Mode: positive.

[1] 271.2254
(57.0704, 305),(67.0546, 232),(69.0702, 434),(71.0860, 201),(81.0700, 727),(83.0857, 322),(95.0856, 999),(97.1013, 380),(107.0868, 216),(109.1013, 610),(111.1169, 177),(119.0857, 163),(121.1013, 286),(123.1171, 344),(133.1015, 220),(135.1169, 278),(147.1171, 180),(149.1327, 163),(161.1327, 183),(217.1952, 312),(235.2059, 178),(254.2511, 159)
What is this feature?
Ion C16H31O3+, likely [M+H]+ of C16H30O3; structure open. Likely class: Fatty Acyls. Confidence 0.90. Retention 5.4 min.
Fragment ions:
  m/z 235.2059 C16H27O+ loss of 2 H2O
  m/z 217.1952 C16H25+ loss of 3 H2O
  m/z 149.1327 C11H17+
  m/z 147.1171 C11H15+
  m/z 135.1169 C10H15+
  m/z 133.1015 C10H13+
  m/z 123.1171 C9H15+
  m/z 119.0857 C9H11+
  m/z 111.1169 C8H15+
  m/z 109.1013 C8H13+
  m/z 107.0868 C8H11+
  m/z 97.1013 C7H13+
  m/z 95.0856 C7H11+
  m/z 83.0857 C6H11+
  m/z 81.0700 C6H9+
  m/z 71.0860 C5H11+
  m/z 69.0702 C5H9+
  m/z 67.0546 C5H7+
  m/z 57.0704 C4H9+

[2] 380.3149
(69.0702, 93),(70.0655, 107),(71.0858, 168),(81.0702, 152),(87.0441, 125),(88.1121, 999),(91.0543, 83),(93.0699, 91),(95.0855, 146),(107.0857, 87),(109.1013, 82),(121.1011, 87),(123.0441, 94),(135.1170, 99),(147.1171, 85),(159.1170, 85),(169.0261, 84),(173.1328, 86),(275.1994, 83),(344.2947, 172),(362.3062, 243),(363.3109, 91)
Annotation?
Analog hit: *NCCCCC with * = one 18:3 acyl chain | [M+H]+ | delta +31.9898 | +O2. Ion C23H42NO3+, neutral C23H41NO3. The link is tentative. Retention 5.4 min.
Fragment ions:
  m/z 173.1328 C13H17+
  m/z 159.1170 C12H15+
  m/z 147.1171 C11H15+
  m/z 135.1170 C10H15+
  m/z 123.0441 C7H7O2+
  m/z 109.1013 C8H13+
  m/z 107.0857 C8H11+
  m/z 95.0855 C7H11+
  m/z 93.0699 C7H9+
  m/z 91.0543 C7H7+
  m/z 88.1121 C5H14N+
  m/z 87.0441 C4H7O2+
  m/z 81.0702 C6H9+
  m/z 71.0858 C5H11+
  m/z 69.0702 C5H9+

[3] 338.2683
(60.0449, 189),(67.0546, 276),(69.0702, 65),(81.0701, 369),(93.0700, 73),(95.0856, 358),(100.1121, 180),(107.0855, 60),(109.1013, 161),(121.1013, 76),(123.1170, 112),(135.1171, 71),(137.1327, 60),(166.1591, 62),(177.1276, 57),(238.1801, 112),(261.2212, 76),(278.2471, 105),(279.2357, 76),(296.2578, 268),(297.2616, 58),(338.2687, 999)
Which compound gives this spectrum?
Ion formula C20H36NO3+; adduct and structure open. Confidence 1.00. Retention 5.4 min.
Fragment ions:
  m/z 338.2687 precursor
  m/z 296.2578 C18H34NO2+ loss of C2H2O
  m/z 278.2471 C18H32NO+ loss of C2H4O2
  m/z 261.2212 C18H29O+ loss of C2H7NO2
  m/z 238.1801 C14H24NO2+
  m/z 177.1276 C12H17O+
  m/z 166.1591 C11H20N+
  m/z 137.1327 C10H17+
  m/z 135.1171 C10H15+
  m/z 123.1170 C9H15+
  m/z 109.1013 C8H13+
  m/z 107.0855 C8H11+
  m/z 100.1121 C6H14N+
  m/z 95.0856 C7H11+
  m/z 93.0700 C7H9+
  m/z 81.0701 C6H9+
  m/z 69.0702 C5H9+
  m/z 67.0546 C5H7+
  m/z 60.0449 C2H6NO+

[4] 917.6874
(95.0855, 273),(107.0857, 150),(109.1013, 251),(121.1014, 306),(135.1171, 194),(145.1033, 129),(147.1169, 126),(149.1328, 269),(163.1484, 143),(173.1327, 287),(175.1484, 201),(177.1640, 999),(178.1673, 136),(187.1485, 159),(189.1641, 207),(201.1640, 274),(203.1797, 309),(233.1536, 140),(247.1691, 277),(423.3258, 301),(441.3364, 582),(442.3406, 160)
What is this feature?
Ion formula C58H93O8+; adduct and structure open. Confidence 0.94. Retention 5.4 min.
Fragment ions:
  m/z 441.3364 C29H45O3+
  m/z 423.3258 C29H43O2+
  m/z 247.1691 C16H23O2+
  m/z 233.1536 C15H21O2+
  m/z 203.1797 C15H23+
  m/z 201.1640 C15H21+
  m/z 189.1641 C14H21+
  m/z 187.1485 C14H19+
  m/z 177.1640 C13H21+
  m/z 175.1484 C13H19+
  m/z 173.1327 C13H17+
  m/z 163.1484 C12H19+
  m/z 149.1328 C11H17+
  m/z 147.1169 C11H15+
  m/z 135.1171 C10H15+
  m/z 109.1013 C8H13+
  m/z 107.0857 C8H11+
  m/z 95.0855 C7H11+

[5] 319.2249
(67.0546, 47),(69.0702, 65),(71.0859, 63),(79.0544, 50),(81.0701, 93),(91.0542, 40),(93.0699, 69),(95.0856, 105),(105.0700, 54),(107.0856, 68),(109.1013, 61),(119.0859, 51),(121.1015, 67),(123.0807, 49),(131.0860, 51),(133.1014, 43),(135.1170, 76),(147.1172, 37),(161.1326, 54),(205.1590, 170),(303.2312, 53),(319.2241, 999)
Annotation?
Level 3: related to FA 18:4, with +C2H2O (+42.0106 Da). Ion C20H31O3+, neutral C20H30O3. The scaffold is a hypothesis. Retention 5.4 min.
Fragment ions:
  m/z 319.2241 precursor
  m/z 205.1590 C14H21O+
  m/z 161.1326 C12H17+
  m/z 147.1172 C11H15+
  m/z 135.1170 C10H15+
  m/z 133.1014 C10H13+
  m/z 131.0860 C10H11+
  m/z 123.0807 C8H11O+
  m/z 119.0859 C9H11+
  m/z 109.1013 C8H13+
  m/z 107.0856 C8H11+
  m/z 105.0700 C8H9+
  m/z 95.0856 C7H11+
  m/z 93.0699 C7H9+
  m/z 91.0542 C7H7+
  m/z 81.0701 C6H9+
  m/z 79.0544 C6H7+
  m/z 71.0859 C5H11+
  m/z 69.0702 C5H9+
  m/z 67.0546 C5H7+

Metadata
Species: Mus musculus
Acquired on: Q-Exactive
Preparation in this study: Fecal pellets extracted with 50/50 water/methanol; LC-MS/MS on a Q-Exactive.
Run details: dose: 8 weeks; time: collection 1; material: feces; treatment: room air control; extract: 50/50 water/methanol; cage: 4; latitude and longitude as deposited: 32.84 N, 117.26 W; medium: high-fat diet; genotype: LDLR knockout; setting: On counter
Study: Mouse Fecal Metabolites
